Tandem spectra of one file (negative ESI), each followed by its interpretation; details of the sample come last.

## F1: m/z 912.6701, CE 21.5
277.2171	70 "C18H29O2-"
367.3585	20 "C24H47O2-"
592.4370	8
852.6476	100 "C49H91NO8P- (loss of C2H4O2)"
[M+HCOO]- of PC 18:3_24:0, C50H94NO8P (rule-based lipid annotation). Observed at 22.0 min.

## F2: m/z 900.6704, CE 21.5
279.2328	84 "C18H31O2-"
353.3427	24 "C23H45O2-"
578.4205	7
840.6487	100 "C48H91NO8P- (loss of C2H4O2)"
Lipid: PC 18:2_23:0 (C49H94NO8P, [M+HCOO]-). Observed at 22.0 min.

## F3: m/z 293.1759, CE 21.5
71.0122	8
220.1468	10 "C14H20O2-•"
221.1541	72 "C14H21O2- (loss of C3H4O2)"
236.1048	100 "C13H16O4-•"
236.1286	5
260.8773	13
293.1760	45 "C17H25O4- precursor"
Likely formula C17H26O4 ([M-H]-, ion C17H25O4-). Observed at 22.1 min.
Ranked candidates for C17H26O4 [M-H]-: CC(C)(C)C1=CC(O)(CCC(=O)O)C=C(C(C)(C)C)C1=O, p=37%; CCOC(=O)C1=CC(O)(C(C)(C)C)C(=O)C(C(C)(C)C)=C1, p=4%; (3,5-ditert-butyl-4-hydroxyphenyl) 3-hydroxypropanoate, CC(C)(C)c1cc(OC(=O)CCO)cc(C(C)(C)C)c1O, p=4%; other, p=55%

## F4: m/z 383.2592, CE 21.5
163.1125	2 "C11H15O-"
207.1386	2 "C13H19O2-"
346.1838	1
383.2591	100 "C25H35O3- precursor"
Ion formula C25H35O3-; adduct and structure open. Observed at 22.1 min.

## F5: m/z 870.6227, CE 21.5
78.9576	7
87.0678	5
152.9950	10 "C3H6O5P-"
195.8588	3
276.7002	3
279.2336	11 "C18H31O2-"
284.2181	4
323.0727	4
367.3578	14 "C24H47O2-"
415.2249	12 "C21H36O6P-"
503.3497	52 "C27H52O6P-"
521.3603	17 "C27H54O7P-"
783.5907	100 "C45H84O8P- (loss of C3H5NO2)"
870.6249	33 "C48H89NO10P- precursor"
Likely formula C48H90NO10P ([M-H]-, ion C48H89NO10P-). Class: Glycerophospholipids. Observed at 22.2 min.

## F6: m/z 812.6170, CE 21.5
100.9325	3
115.9196	6
158.9747	19
279.2328	99 "C18H31O2-"
293.2486	64 "C19H33O2-"
339.3274	19 "C22H43O2-"
353.3413	33 "C23H45O2-"
536.3745	4
550.3900	4
812.6180	100 "C46H87NO8P- precursor"
Ion formula C46H87NO8P-; adduct and structure open. Class: Glycerophospholipids. Observed at 22.2 min.

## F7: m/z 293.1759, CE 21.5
70.9340	15
70.9377	6
71.0123	8
112.9842	4
220.1461	11 "C14H20O2-•"
221.1540	61 "C14H21O2- (loss of C3H4O2)"
236.1050	100 "C13H16O4-•"
260.8778	9
293.1763	43 "C17H25O4- precursor"
Likely formula C17H26O4 ([M-H]-, ion C17H25O4-). Observed at 22.2 min.
Ranked candidates for C17H26O4 [M-H]-: CC(C)(C)C1=CC(O)(CCC(=O)O)C=C(C(C)(C)C)C1=O, p=37%; CCOC(=O)C1=CC(O)(C(C)(C)C)C(=O)C(C(C)(C)C)=C1, p=4%; (3,5-ditert-butyl-4-hydroxyphenyl) 3-hydroxypropanoate, CC(C)(C)c1cc(OC(=O)CCO)cc(C(C)(C)C)c1O, p=4%; other, p=55%

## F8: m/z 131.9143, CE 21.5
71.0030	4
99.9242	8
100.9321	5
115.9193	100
Unknown. Observed at 22.3 min.

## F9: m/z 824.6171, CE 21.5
277.2172	100 "C18H29O2-"
367.3581	30 "C24H47O2-"
564.4034	9 "C29H59NO7P-"
824.6171	55 "C47H87NO8P- precursor"
phosphatidylethanolamine; PE 18:3_24:0; C47H88NO8P; [M-H]-. Observed at 22.3 min.

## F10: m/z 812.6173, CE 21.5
158.9742	7
279.2328	100 "C18H31O2-"
353.3423	34 "C23H45O2-"
550.3849	8
812.6177	64 "C46H87NO8P- precursor"
Ion formula C46H87NO8P-; adduct and structure open. Class: Glycerophospholipids. Observed at 22.4 min.

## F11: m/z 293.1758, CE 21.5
70.8918	12
71.0123	7
112.9839	5
220.1458	9
221.1542	67 "C14H21O2- (loss of C3H4O2)"
236.1049	100 "C13H16O4-•"
260.8766	17
293.1758	45 "C17H25O4- precursor"
Likely formula C17H26O4 ([M-H]-, ion C17H25O4-). Observed at 22.4 min.
Ranked candidates for C17H26O4 [M-H]-: CC(C)(C)C1=CC(O)(CCC(=O)O)C=C(C(C)(C)C)C1=O, p=37%; CCOC(=O)C1=CC(O)(C(C)(C)C)C(=O)C(C(C)(C)C)=C1, p=4%; (3,5-ditert-butyl-4-hydroxyphenyl) 3-hydroxypropanoate, CC(C)(C)c1cc(OC(=O)CCO)cc(C(C)(C)C)c1O, p=4%; other, p=55%

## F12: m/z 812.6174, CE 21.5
279.2328	100 "C18H31O2-"
353.3423	29 "C23H45O2-"
550.3875	8 "C28H57NO7P-"
812.6174	56 "C46H87NO8P- precursor"
[M-H]- of PE 18:2_23:0, C46H88NO8P (rule-based lipid annotation). Observed at 22.6 min.

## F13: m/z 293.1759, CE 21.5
71.0123	7
220.1467	7
221.1540	60 "C14H21O2- (loss of C3H4O2)"
236.1051	100 "C13H16O4-•"
236.1293	4
260.8782	7
293.1765	49 "C17H25O4- precursor"
Likely formula C17H26O4 ([M-H]-, ion C17H25O4-). Observed at 22.6 min.
Ranked candidates for C17H26O4 [M-H]-: CC(C)(C)C1=CC(O)(CCC(=O)O)C=C(C(C)(C)C)C1=O, p=37%; CCOC(=O)C1=CC(O)(C(C)(C)C)C(=O)C(C(C)(C)C)=C1, p=4%; (3,5-ditert-butyl-4-hydroxyphenyl) 3-hydroxypropanoate, CC(C)(C)c1cc(OC(=O)CCO)cc(C(C)(C)C)c1O, p=4%; other, p=55%

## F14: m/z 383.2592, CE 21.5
129.1115	1
163.1120	2 "C11H15O-"
189.8904	1
207.1380	1 "C13H19O2-"
337.2211	1
383.2592	100 "C25H35O3- precursor"
Ion formula C25H35O3-; adduct and structure open. Observed at 22.7 min.
Ranked candidates for C25H36O3 [M-H]-: CCOC(c1cc(C)cc(C(C)(C)C)c1O)c1cc(C)cc(C(C)(C)C)c1O, p=26%; other, p=74%

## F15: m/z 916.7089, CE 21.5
71.0122	6
71.0407	12
89.0229	17
101.0229	8
113.0228	6
119.0337	14
143.0341	5 "C6H7O4-"
179.0549	11
411.3863	5
466.4270	27 "C29H56NO3-"
708.6489	5 "C44H86NO5-"
743.8054	3
870.7047	100 "C50H96NO10- (loss of CH2O2)"
870.8787	5
Ion formula C51H98NO12-; adduct and structure open. Class: Sphingolipids. Observed at 22.7 min.

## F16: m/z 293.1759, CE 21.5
70.8936	13
71.0122	7
112.9838	4
220.1462	8
221.1541	60 "C14H21O2- (loss of C3H4O2)"
236.1049	100 "C13H16O4-•"
260.8780	12
293.1760	45 "C17H25O4- precursor"
Likely formula C17H26O4 ([M-H]-, ion C17H25O4-). Observed at 22.8 min.
Ranked candidates for C17H26O4 [M-H]-: CC(C)(C)C1=CC(O)(CCC(=O)O)C=C(C(C)(C)C)C1=O, p=37%; CCOC(=O)C1=CC(O)(C(C)(C)C)C(=O)C(C(C)(C)C)=C1, p=4%; (3,5-ditert-butyl-4-hydroxyphenyl) 3-hydroxypropanoate, CC(C)(C)c1cc(OC(=O)CCO)cc(C(C)(C)C)c1O, p=4%; other, p=55%

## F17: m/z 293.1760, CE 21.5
70.8900	4
70.8941	13
71.0122	7
112.9843	5
220.1462	10
221.1543	64 "C14H21O2- (loss of C3H4O2)"
236.1049	100 "C13H16O4-•"
236.1289	4
260.8776	15
293.1760	39 "C17H25O4- precursor"
Likely formula C17H26O4 ([M-H]-, ion C17H25O4-). Observed at 23.0 min.
Ranked candidates for C17H26O4 [M-H]-: CC(C)(C)C1=CC(O)(CCC(=O)O)C=C(C(C)(C)C)C1=O, p=37%; CCOC(=O)C1=CC(O)(C(C)(C)C)C(=O)C(C(C)(C)C)=C1, p=4%; (3,5-ditert-butyl-4-hydroxyphenyl) 3-hydroxypropanoate, CC(C)(C)c1cc(OC(=O)CCO)cc(C(C)(C)C)c1O, p=4%; other, p=55%

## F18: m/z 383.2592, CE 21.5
163.1121	2 "C11H15O-"
207.1385	1 "C13H19O2-"
216.2744	1
350.3383	1
383.2591	100 "C25H35O3- precursor"
Ion formula C25H35O3-; adduct and structure open. Observed at 23.0 min.

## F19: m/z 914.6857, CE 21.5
94.9657	6
279.2328	66 "C18H31O2-"
367.3580	23 "C24H47O2-"
592.4368	6
854.6640	100 "C49H93NO8P- (loss of C2H4O2)"
PC 18:2_24:0, C50H96NO8P, [M+HCOO]-; phosphatidylcholine by its class-specific fragments. Chain lengths come from the fragments; sn-positions and double-bond positions are open. Observed at 23.1 min.

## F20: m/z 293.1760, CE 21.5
70.9363	14
71.0123	7
112.9840	5
123.1545	3
220.1459	7
221.1542	61 "C14H21O2- (loss of C3H4O2)"
236.1049	100 "C13H16O4-•"
260.8778	13
293.1761	43 "C17H25O4- precursor"
Likely formula C17H26O4 ([M-H]-, ion C17H25O4-). Observed at 23.2 min.
Ranked candidates for C17H26O4 [M-H]-: CC(C)(C)C1=CC(O)(CCC(=O)O)C=C(C(C)(C)C)C1=O, p=37%; CCOC(=O)C1=CC(O)(C(C)(C)C)C(=O)C(C(C)(C)C)=C1, p=4%; (3,5-ditert-butyl-4-hydroxyphenyl) 3-hydroxypropanoate, CC(C)(C)c1cc(OC(=O)CCO)cc(C(C)(C)C)c1O, p=4%; other, p=55%

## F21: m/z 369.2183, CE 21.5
233.1651	58 "C14H21N2O-"
236.2886	7
254.2405	7
295.1820	100 "C19H23N2O- (loss of C3H6O2)"
304.1831	9
Best ion formula, uncertain: C22H29N2O3-. Observed at 23.3 min.

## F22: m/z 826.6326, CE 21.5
115.9197	5
158.9743	6
279.2328	71 "C18H31O2-"
293.2489	70 "C19H33O2-"
293.3465	3
307.2641	5 "C20H35O2-"
353.3428	22 "C23H45O2-"
367.3581	17 "C24H47O2-"
550.3854	5
564.4052	5
826.6327	100 "C47H89NO8P- precursor"
[M-H]- of PE 42:2, C47H90NO8P. Observed at 23.3 min.

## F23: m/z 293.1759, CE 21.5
71.0122	8
112.9839	3
220.1464	13 "C14H20O2-•"
221.1543	64 "C14H21O2- (loss of C3H4O2)"
236.1050	100 "C13H16O4-•"
236.1293	4
260.8778	13
277.2217	3
293.1761	46 "C17H25O4- precursor"
Likely formula C17H26O4 ([M-H]-, ion C17H25O4-). Observed at 23.4 min.
Ranked candidates for C17H26O4 [M-H]-: CC(C)(C)C1=CC(O)(CCC(=O)O)C=C(C(C)(C)C)C1=O, p=37%; CCOC(=O)C1=CC(O)(C(C)(C)C)C(=O)C(C(C)(C)C)=C1, p=4%; (3,5-ditert-butyl-4-hydroxyphenyl) 3-hydroxypropanoate, CC(C)(C)c1cc(OC(=O)CCO)cc(C(C)(C)C)c1O, p=4%; other, p=55%

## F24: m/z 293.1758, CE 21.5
71.0123	5
220.1471	6
221.1540	62 "C14H21O2- (loss of C3H4O2)"
236.0824	8
236.1051	100 "C13H16O4-•"
260.8771	7
293.1758	49 "C17H25O4- precursor"
Likely formula C17H26O4 ([M-H]-, ion C17H25O4-). Observed at 23.5 min.
Ranked candidates for C17H26O4 [M-H]-: CC(C)(C)C1=CC(O)(CCC(=O)O)C=C(C(C)(C)C)C1=O, p=37%; CCOC(=O)C1=CC(O)(C(C)(C)C)C(=O)C(C(C)(C)C)=C1, p=4%; (3,5-ditert-butyl-4-hydroxyphenyl) 3-hydroxypropanoate, CC(C)(C)c1cc(OC(=O)CCO)cc(C(C)(C)C)c1O, p=4%; other, p=55%

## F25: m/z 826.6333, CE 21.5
279.2328	100 "C18H31O2-"
367.3577	28 "C24H47O2-"
564.4037	6 "C29H59NO7P-"
826.6328	58 "C47H89NO8P- precursor"
Likely formula C47H90NO8P ([M-H]-, ion C47H89NO8P-). Class: Glycerophospholipids. Observed at 23.6 min.

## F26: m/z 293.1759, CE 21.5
70.8931	17
71.0123	9
220.1457	10 "C14H20O2-•"
221.1541	66 "C14H21O2- (loss of C3H4O2)"
236.1050	100 "C13H16O4-•"
236.1288	5
293.1762	45 "C17H25O4- precursor"
Likely formula C17H26O4 ([M-H]-, ion C17H25O4-). Observed at 23.7 min.
Ranked candidates for C17H26O4 [M-H]-: CC(C)(C)C1=CC(O)(CCC(=O)O)C=C(C(C)(C)C)C1=O, p=37%; CCOC(=O)C1=CC(O)(C(C)(C)C)C(=O)C(C(C)(C)C)=C1, p=4%; (3,5-ditert-butyl-4-hydroxyphenyl) 3-hydroxypropanoate, CC(C)(C)c1cc(OC(=O)CCO)cc(C(C)(C)C)c1O, p=4%; other, p=55%

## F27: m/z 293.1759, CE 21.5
71.0123	6
112.9840	5
220.1462	10 "C14H20O2-•"
221.1541	62 "C14H21O2- (loss of C3H4O2)"
236.1050	100 "C13H16O4-•"
260.8779	18
293.1757	42 "C17H25O4- precursor"
Likely formula C17H26O4 ([M-H]-, ion C17H25O4-). Observed at 23.9 min.
Ranked candidates for C17H26O4 [M-H]-: CC(C)(C)C1=CC(O)(CCC(=O)O)C=C(C(C)(C)C)C1=O, p=37%; CCOC(=O)C1=CC(O)(C(C)(C)C)C(=O)C(C(C)(C)C)=C1, p=4%; (3,5-ditert-butyl-4-hydroxyphenyl) 3-hydroxypropanoate, CC(C)(C)c1cc(OC(=O)CCO)cc(C(C)(C)C)c1O, p=4%; other, p=55%

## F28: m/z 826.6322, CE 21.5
257.0873	3
279.2327	100 "C18H31O2-"
367.3585	31 "C24H47O2-"
468.1697	3
564.4022	5 "C29H59NO7P-"
701.3214	3
718.7835	3
785.9684	4
826.6311	54 "C47H89NO8P- precursor"
Likely formula C47H90NO8P ([M-H]-, ion C47H89NO8P-). Class: Glycerophospholipids. Observed at 24.0 min.

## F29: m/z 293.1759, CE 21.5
71.0122	6
112.9842	7
219.2353	6
220.1460	11 "C14H20O2-•"
221.1539	61 "C14H21O2- (loss of C3H4O2)"
236.1050	100 "C13H16O4-•"
236.1293	5
260.8767	21
293.1761	47 "C17H25O4- precursor"
Likely formula C17H26O4 ([M-H]-, ion C17H25O4-). Observed at 24.1 min.
Ranked candidates for C17H26O4 [M-H]-: CC(C)(C)C1=CC(O)(CCC(=O)O)C=C(C(C)(C)C)C1=O, p=37%; CCOC(=O)C1=CC(O)(C(C)(C)C)C(=O)C(C(C)(C)C)=C1, p=4%; (3,5-ditert-butyl-4-hydroxyphenyl) 3-hydroxypropanoate, CC(C)(C)c1cc(OC(=O)CCO)cc(C(C)(C)C)c1O, p=4%; other, p=55%

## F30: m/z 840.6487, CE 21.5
65.0096	4
140.0108	4 "C2H7NO4P-"
203.0967	4
279.2330	62 "C18H31O2-"
293.2486	100 "C19H33O2-"
367.3575	30 "C24H47O2-"
381.3768	18
464.7306	5
504.5679	4
524.3853	4
564.4041	5 "C29H59NO7P-"
578.4174	10 "C30H61NO7P-"
836.9294	4
840.6489	94 "C48H91NO8P- precursor"
Fragments are those of a phosphatidylethanolamine. Mass fits PE 19:2_24:0, C48H92NO8P, as [M-H]-. Double-bond positions are not determined. Observed at 24.2 min.

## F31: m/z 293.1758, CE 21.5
71.0122	4
220.1462	9
221.1542	62 "C14H21O2- (loss of C3H4O2)"
236.1049	100 "C13H16O4-•"
260.8814	5
293.1758	41 "C17H25O4- precursor"
Ion formula C17H25O4-; adduct and structure open. Observed at 24.3 min.

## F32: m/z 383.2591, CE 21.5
163.1124	1 "C11H15O-"
207.1387	1 "C13H19O2-"
308.7226	1
337.2172	1 "C23H29O2- (loss of C2H6O)"
345.7632	1
383.2592	100 "C25H35O3- precursor"
Ion formula C25H35O3-; adduct and structure open. Observed at 24.4 min.
Ranked candidates for C25H36O3 [M-H]-: CCOC(c1cc(C)cc(C(C)(C)C)c1O)c1cc(C)cc(C(C)(C)C)c1O, p=14%; other, p=86%

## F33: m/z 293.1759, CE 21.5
70.0725	8
70.0768	14
71.0123	6
112.9842	7
220.1467	6
221.1541	48 "C14H21O2- (loss of C3H4O2)"
236.1049	100 "C13H16O4-•"
260.8780	15
293.1762	38 "C17H25O4- precursor"
Likely formula C17H26O4 ([M-H]-, ion C17H25O4-). Observed at 24.4 min.
Ranked candidates for C17H26O4 [M-H]-: CC(C)(C)C1=CC(O)(CCC(=O)O)C=C(C(C)(C)C)C1=O, p=37%; CCOC(=O)C1=CC(O)(C(C)(C)C)C(=O)C(C(C)(C)C)=C1, p=4%; (3,5-ditert-butyl-4-hydroxyphenyl) 3-hydroxypropanoate, CC(C)(C)c1cc(OC(=O)CCO)cc(C(C)(C)C)c1O, p=4%; other, p=55%

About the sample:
Source: Solanum lycopersicum
Acquired on: Thermo Q Exactive Plus Orbitrap
Run details: material: roots; method: C30 reversed phase, negative mode; treatment: hypoxia (48 h waterlogging); extract: isopropanol/chloroform/methanol lipid extraction; strain: Moneymaker
Data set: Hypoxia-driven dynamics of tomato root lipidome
